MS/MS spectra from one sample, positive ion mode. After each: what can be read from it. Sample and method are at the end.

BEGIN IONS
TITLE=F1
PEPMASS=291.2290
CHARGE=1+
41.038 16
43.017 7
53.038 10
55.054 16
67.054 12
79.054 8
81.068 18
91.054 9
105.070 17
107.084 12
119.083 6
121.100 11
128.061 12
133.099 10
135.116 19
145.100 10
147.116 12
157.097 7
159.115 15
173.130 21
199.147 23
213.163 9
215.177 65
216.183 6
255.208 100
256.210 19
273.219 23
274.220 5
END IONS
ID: The ion is C19H31O2+. Likely class: Steroids and steroid derivatives. Possibly formed in the source. Confidence 1.00. Eluted at 650 s. Energy setting: 20.
Annotated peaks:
41.038: C3H5+
43.017: C2H3O+
53.038: C4H5+
55.054: C4H7+
67.054: C5H7+
79.054: C6H7+
81.068: C6H9+
91.054: C7H7+
105.070: C8H9+ loss of C11H22O2
107.084: C8H11+ loss of C11H20O2
121.100: C9H13+ loss of C10H18O2
128.061: C10H8+•
135.116: C10H15+ loss of C9H16O2
145.100: C11H13+ loss of C8H18O2
147.116: C11H15+ loss of C8H16O2
159.115: C12H15+ loss of C7H16O2
173.130: C13H17+ loss of C6H14O2
213.163: C16H21+ loss of C3H10O2
215.177: C16H23+ loss of C3H8O2
255.208: C19H27+ loss of 2 H2O
273.219: C19H29O+ loss of H2O

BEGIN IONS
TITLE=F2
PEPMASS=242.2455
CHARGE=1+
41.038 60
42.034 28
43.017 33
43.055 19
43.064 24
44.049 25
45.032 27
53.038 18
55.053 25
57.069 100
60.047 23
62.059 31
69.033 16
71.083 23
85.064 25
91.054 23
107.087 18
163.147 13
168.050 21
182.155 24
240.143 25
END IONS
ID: The ion is C15H32NO+. Confidence 0.92. Eluted at 629 s. Energy setting: 20.
Possible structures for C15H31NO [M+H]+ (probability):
N-tridecylacetamide, CCCCCCCCCCCCCNC(C)=O 0.11
not listed 0.89
Annotated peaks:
41.038: C3H5+
42.034: C2H4N+
43.017: C2H3O+ loss of C13H29N
43.055: C3H7+ loss of C12H25NO
44.049: C2H6N+ loss of C13H26O
53.038: C4H5+ loss of C11H27NO
55.053: C4H7+ loss of C11H25NO
57.069: C4H9+ loss of C11H23NO
62.059: C2H8NO+ loss of C13H24
69.033: C4H5O+ loss of C11H27N
85.064: C5H9O+ loss of C10H23N

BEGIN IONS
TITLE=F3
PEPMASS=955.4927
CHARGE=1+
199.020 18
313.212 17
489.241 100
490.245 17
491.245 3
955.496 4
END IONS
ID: The ion is C50H76NaO16+. Likely class: Steroids and steroid derivatives. Confidence 0.98. Eluted at 649 s. Energy setting: 20.
Annotated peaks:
199.020: C6H8NaO6+
313.212: C19H30NaO2+
489.241: C25H38NaO8+
955.496: C50H76NaO16+ precursor

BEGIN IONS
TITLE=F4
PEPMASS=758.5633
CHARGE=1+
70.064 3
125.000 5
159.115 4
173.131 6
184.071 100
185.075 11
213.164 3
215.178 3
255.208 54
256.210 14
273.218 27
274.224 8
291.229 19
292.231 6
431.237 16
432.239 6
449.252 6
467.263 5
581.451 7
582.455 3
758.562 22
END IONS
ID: Lipid: PC 34:2 (C42H80NO8P, [M+H]+). Eluted at 648 s. Energy setting: 20.
Annotated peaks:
159.115: C12H15+
173.131: C13H17+
184.071: C5H15NO4P+
255.208: C19H27+
291.229: C19H31O2+
581.451: C31H66O7P+ loss of C11H15NO
758.562: C42H81NO8P+ precursor

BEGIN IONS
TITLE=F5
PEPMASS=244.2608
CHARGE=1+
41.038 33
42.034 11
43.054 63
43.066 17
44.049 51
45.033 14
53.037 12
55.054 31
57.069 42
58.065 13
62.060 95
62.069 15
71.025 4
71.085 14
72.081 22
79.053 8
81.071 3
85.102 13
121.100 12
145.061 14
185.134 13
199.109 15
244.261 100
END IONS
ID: C15H34NO+; most likely C15H33NO as [M+H]+. No structure assigned. Likely class: Organonitrogen compounds. Confidence 0.92. Eluted at 639 s. Energy setting: 20.
Possible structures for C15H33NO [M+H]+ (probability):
2-(tridecan-2-ylamino)ethanol, CCCCCCCCCCCC(C)NCCO 0.19
not listed 0.81
Annotated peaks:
41.038: C3H5+
42.034: C2H4N+
43.054: C3H7+
44.049: C2H6N+
45.033: C2H5O+ loss of C13H29N
55.054: C4H7+ loss of C11H27NO
57.069: C4H9+ loss of C11H25NO
58.065: C3H8N+ loss of C12H26O
62.060: C2H8NO+ loss of C13H26
71.085: C5H11+ loss of C10H23NO
72.081: C4H10N+ loss of C11H24O
85.102: C6H13+ loss of C9H21NO
244.261: C15H34NO+ precursor

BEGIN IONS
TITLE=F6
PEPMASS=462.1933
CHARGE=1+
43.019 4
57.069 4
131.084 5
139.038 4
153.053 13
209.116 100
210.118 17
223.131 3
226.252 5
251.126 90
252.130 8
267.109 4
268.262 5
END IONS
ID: C20H32NO11+; most likely C20H28O11 as [M+NH4]+. No structure assigned. Confidence 0.95. Eluted at 640 s. Energy setting: 20.
Annotated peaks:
131.084: C10H11+
153.053: C8H9O3+
209.116: C12H17O3+
251.126: C14H19O4+

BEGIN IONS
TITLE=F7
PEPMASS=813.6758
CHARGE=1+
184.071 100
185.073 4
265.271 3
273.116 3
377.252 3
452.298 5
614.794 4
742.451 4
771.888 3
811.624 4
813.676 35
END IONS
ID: [M+H]+ of SM 42:2;O2, C47H93N2O6P (rule-based lipid annotation). Sum composition; the individual chains are not resolved. Eluted at 647 s. Energy setting: 20.
Annotated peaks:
184.071: C5H15NO4P+
813.676: C47H94N2O6P+ precursor

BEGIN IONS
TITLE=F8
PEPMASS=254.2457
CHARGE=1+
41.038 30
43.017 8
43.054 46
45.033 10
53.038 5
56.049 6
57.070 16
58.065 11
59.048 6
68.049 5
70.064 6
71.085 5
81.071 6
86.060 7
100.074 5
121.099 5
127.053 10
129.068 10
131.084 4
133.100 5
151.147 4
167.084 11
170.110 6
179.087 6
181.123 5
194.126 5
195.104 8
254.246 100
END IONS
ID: The ion is C16H32NO+. Confidence 0.91. Eluted at 618 s. Energy setting: 20.
Annotated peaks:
41.038: C3H5+
43.017: C2H3O+
43.054: C3H7+
45.033: C2H5O+
53.038: C4H5+
56.049: C3H6N+ loss of C13H26O
57.070: C4H9+ loss of C12H23NO
58.065: C3H8N+ loss of C13H24O
59.048: C3H7O+ loss of C13H25N
68.049: C4H6N+ loss of C12H26O
70.064: C4H8N+ loss of C12H24O
71.085: C5H11+ loss of C11H21NO
86.060: C4H8NO+ loss of C12H24
133.100: C10H13+ loss of C6H19NO
151.147: C11H19+ loss of C5H13NO
254.246: C16H32NO+ precursor

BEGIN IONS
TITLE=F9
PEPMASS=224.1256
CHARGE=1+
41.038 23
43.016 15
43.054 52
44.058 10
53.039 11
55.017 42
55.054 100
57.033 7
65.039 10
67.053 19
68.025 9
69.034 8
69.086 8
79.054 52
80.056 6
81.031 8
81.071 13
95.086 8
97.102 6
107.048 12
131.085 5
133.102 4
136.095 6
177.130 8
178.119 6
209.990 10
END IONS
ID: The ion is C12H18NO3+. Confidence 0.97. Eluted at 636 s. Energy setting: 20.
Annotated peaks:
41.038: C3H5+ loss of C9H13NO3
43.054: C3H7+ loss of C9H11NO3
55.017: C3H3O+ loss of C9H15NO2
55.054: C4H7+ loss of C8H11NO3
57.033: C3H5O+ loss of C9H13NO2
65.039: C5H5+ loss of C7H13NO3
69.034: C4H5O+ loss of C8H13NO2
79.054: C6H7+ loss of C6H11NO3
95.086: C7H11+ loss of C5H7NO3
107.048: C7H7O+ loss of C5H11NO2
131.085: C10H11+ loss of C2H7NO3

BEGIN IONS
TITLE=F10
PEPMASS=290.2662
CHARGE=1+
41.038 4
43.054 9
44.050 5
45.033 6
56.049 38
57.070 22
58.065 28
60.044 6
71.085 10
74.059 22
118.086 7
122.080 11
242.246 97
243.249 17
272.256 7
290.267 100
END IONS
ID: The ion is C16H36NO3+. Likely class: Organonitrogen compounds. Confidence 0.99. Eluted at 615 s. Energy setting: 20.
Annotated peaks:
43.054: C3H7+
44.050: C2H6N+
45.033: C2H5O+
56.049: C3H6N+
57.070: C4H9+
58.065: C3H8N+
60.044: C2H6NO+
71.085: C5H11+
74.059: C3H8NO+
118.086: C5H12NO2+ loss of C11H24O
122.080: C4H12NO3+ loss of C12H24
242.246: C15H32NO+ loss of CH4O2
272.256: C16H34NO2+ loss of H2O
290.267: C16H36NO3+ precursor

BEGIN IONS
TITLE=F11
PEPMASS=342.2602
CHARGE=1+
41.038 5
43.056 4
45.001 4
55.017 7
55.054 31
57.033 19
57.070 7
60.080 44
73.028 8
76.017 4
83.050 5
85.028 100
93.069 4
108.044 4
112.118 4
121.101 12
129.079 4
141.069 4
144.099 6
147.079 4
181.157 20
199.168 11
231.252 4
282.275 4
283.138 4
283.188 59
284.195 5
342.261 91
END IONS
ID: Level 3: CAR 12:1 | C19H35NO4 | [M+H]+. Eluted at 609 s. Energy setting: 20.
Annotated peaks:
41.038: C3H5+
55.017: C3H3O+
55.054: C4H7+
57.033: C3H5O+
57.070: C4H9+
60.080: C3H10N+
73.028: C3H5O2+
85.028: C4H5O2+
93.069: C7H9+
121.101: C9H13+
147.079: C10H11O+ loss of C9H25NO3
181.157: C12H21O+ loss of C7H15NO3
199.168: C12H23O2+ loss of C7H13NO2
283.188: C16H27O4+ loss of C3H9N
342.261: C19H36NO4+ precursor

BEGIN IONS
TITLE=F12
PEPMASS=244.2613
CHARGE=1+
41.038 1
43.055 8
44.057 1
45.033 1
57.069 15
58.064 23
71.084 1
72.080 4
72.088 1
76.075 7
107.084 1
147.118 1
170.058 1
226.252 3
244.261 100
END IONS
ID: C15H34NO+; most likely C15H33NO as [M+H]+. No structure assigned. Likely class: Organonitrogen compounds. Confidence 0.91. Eluted at 617 s. Energy setting: 20.
Possible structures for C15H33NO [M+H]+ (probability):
2-[dodecyl(methyl)amino]ethanol, CCCCCCCCCCCCN(C)CCO 0.16
not listed 0.84
Annotated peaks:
43.055: C3H7+
45.033: C2H5O+ loss of C13H29N
57.069: C4H9+ loss of C11H25NO
58.064: C3H8N+ loss of C12H26O
72.080: C4H10N+ loss of C11H24O
76.075: C3H10NO+ loss of C12H24
226.252: C15H32N+ loss of H2O
244.261: C15H34NO+ precursor

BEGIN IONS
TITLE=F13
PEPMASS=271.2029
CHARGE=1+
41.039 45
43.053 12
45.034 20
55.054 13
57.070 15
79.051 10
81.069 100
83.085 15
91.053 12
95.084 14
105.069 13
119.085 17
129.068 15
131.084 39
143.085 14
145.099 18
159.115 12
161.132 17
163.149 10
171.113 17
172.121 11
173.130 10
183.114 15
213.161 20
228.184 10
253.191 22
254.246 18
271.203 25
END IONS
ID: The ion is C19H27O+. Confidence 0.93. Eluted at 628 s. Energy setting: 20.
Annotated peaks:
41.039: C3H5+
45.034: C2H5O+
55.054: C4H7+
57.070: C4H9+
81.069: C6H9+ loss of C13H18O
83.085: C6H11+ loss of C13H16O
91.053: C7H7+ loss of C12H20O
95.084: C7H11+ loss of C12H16O
105.069: C8H9+ loss of C11H18O
119.085: C9H11+ loss of C10H16O
131.084: C10H11+ loss of C9H16O
143.085: C11H11+ loss of C8H16O
145.099: C11H13+ loss of C8H14O
159.115: C12H15+ loss of C7H12O
161.132: C12H17+ loss of C7H10O
271.203: C19H27O+ precursor

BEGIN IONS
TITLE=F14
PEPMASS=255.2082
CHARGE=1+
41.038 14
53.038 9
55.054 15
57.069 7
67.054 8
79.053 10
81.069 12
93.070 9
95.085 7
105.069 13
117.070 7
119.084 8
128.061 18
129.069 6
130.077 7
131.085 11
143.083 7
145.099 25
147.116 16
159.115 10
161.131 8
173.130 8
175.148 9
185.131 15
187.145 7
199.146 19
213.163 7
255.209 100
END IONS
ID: The ion is C19H27+. Confidence 0.92. Eluted at 641 s. Energy setting: 20.
Annotated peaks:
41.038: C3H5+
53.038: C4H5+
55.054: C4H7+
57.069: C4H9+ loss of C15H18
67.054: C5H7+ loss of C14H20
79.053: C6H7+ loss of C13H20
81.069: C6H9+ loss of C13H18
93.070: C7H9+ loss of C12H18
95.085: C7H11+ loss of C12H16
105.069: C8H9+ loss of C11H18
117.070: C9H9+ loss of C10H18
119.084: C9H11+ loss of C10H16
128.061: C10H8+•
129.069: C10H9+ loss of C9H18
130.077: C10H10+•
131.085: C10H11+ loss of C9H16
145.099: C11H13+ loss of C8H14
147.116: C11H15+ loss of C8H12
159.115: C12H15+ loss of C7H12
161.131: C12H17+ loss of C7H10
185.131: C14H17+ loss of C5H10
199.146: C15H19+ loss of C4H8
213.163: C16H21+ loss of C3H6
255.209: C19H27+ precursor

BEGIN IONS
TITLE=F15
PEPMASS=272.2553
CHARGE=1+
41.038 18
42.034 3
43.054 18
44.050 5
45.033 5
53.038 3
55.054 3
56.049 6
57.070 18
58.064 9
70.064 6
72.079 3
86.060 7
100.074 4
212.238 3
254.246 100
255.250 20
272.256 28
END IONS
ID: Ion formula probably C16H34NO2+. Confidence 0.53. Eluted at 617 s. Energy setting: 20.
Annotated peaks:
41.038: C3H5+
43.054: C3H7+
44.050: C2H6N+
45.033: C2H5O+
56.049: C3H6N+
57.070: C4H9+
58.064: C3H8N+
70.064: C4H8N+
86.060: C4H8NO+ loss of C12H26O
100.074: C5H10NO+ loss of C11H24O
254.246: C16H32NO+ loss of H2O
272.256: C16H34NO2+ precursor

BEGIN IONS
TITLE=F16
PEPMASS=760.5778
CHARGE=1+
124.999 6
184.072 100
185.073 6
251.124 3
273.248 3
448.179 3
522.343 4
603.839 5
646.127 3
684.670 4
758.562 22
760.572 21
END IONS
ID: Lipid: PC 34:1 (C42H82NO8P, [M+H]+). Eluted at 635 s. Energy setting: 20.
Annotated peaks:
124.999: C2H6O4P+
184.072: C5H15NO4P+
760.572: C42H83NO8P+ precursor

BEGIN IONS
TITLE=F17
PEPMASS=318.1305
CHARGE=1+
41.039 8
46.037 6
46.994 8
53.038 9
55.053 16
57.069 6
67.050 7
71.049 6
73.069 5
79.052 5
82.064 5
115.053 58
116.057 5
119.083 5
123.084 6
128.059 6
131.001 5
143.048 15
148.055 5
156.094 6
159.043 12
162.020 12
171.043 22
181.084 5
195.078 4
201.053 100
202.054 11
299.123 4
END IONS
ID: The ion is C17H20NO5+. Confidence 0.96. Eluted at 623 s. Energy setting: 20.
Annotated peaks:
41.039: C3H5+
53.038: C4H5+
55.053: C4H7+
57.069: C4H9+
71.049: C4H7O+
82.064: C5H8N+
115.053: C9H7+
143.048: C10H7O+ loss of C7H13NO4
159.043: C10H7O2+ loss of C7H13NO3
171.043: C11H7O2+ loss of C6H13NO3
181.084: C10H13O3+ loss of C7H7NO2
195.078: C14H11O+ loss of C3H9NO4
201.053: C12H9O3+ loss of C5H11NO2

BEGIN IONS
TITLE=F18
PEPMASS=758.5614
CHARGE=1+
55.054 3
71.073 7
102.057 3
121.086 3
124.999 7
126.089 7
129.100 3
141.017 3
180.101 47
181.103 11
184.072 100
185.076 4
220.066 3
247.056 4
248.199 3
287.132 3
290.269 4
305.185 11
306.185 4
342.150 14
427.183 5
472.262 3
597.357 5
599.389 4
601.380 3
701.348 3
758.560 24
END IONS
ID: PC 34:2, C42H80NO8P, [M+H]+; phosphatidylcholine by its class-specific fragments. Eluted at 618 s. Energy setting: 20.
Annotated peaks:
124.999: C2H6O4P+
180.101: C10H14NO2+
184.072: C5H15NO4P+
305.185: C15H30O4P+
758.560: C42H81NO8P+ precursor

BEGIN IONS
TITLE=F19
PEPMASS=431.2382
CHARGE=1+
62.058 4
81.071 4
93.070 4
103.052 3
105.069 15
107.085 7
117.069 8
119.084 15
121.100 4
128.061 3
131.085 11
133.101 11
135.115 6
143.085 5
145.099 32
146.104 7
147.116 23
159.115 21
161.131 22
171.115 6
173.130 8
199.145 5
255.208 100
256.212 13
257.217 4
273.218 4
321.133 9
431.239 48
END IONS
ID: The ion is C25H35O6+. Likely class: Steroids and steroid derivatives. Possibly formed in the source. Confidence 1.00. Eluted at 655 s. Energy setting: 20.
Annotated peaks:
105.069: C8H9+
107.085: C8H11+
117.069: C9H9+
119.084: C9H11+
121.100: C9H13+
131.085: C10H11+
133.101: C10H13+
135.115: C10H15+
143.085: C11H11+
145.099: C11H13+
147.116: C11H15+
159.115: C12H15+
161.131: C12H17+
171.115: C13H15+
255.208: C19H27+ loss of C6H8O6
431.239: C25H35O6+ precursor

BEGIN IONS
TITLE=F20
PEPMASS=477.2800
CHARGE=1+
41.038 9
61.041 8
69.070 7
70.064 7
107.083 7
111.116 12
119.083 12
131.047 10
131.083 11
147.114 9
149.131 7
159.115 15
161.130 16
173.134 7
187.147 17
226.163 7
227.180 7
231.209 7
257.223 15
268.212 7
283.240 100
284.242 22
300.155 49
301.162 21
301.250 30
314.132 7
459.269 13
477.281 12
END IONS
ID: The ion is C27H41O7+. Confidence 0.91. Eluted at 625 s. Energy setting: 20.
Annotated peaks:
41.038: C3H5+
69.070: C5H9+
111.116: C8H15+
149.131: C11H17+
159.115: C12H15+
187.147: C14H19+
231.209: C17H27+
283.240: C21H31+ loss of C6H10O7
300.155: C15H24O6+•
301.162: C15H25O6+ loss of C12H16O
301.250: C21H33O+ loss of C6H8O6
477.281: C27H41O7+ precursor

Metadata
Organism: Homo sapiens
Acquired on: Bruker TIMS tof MS
Extract: FASP residue (concentrate)
Material: urine
Sample: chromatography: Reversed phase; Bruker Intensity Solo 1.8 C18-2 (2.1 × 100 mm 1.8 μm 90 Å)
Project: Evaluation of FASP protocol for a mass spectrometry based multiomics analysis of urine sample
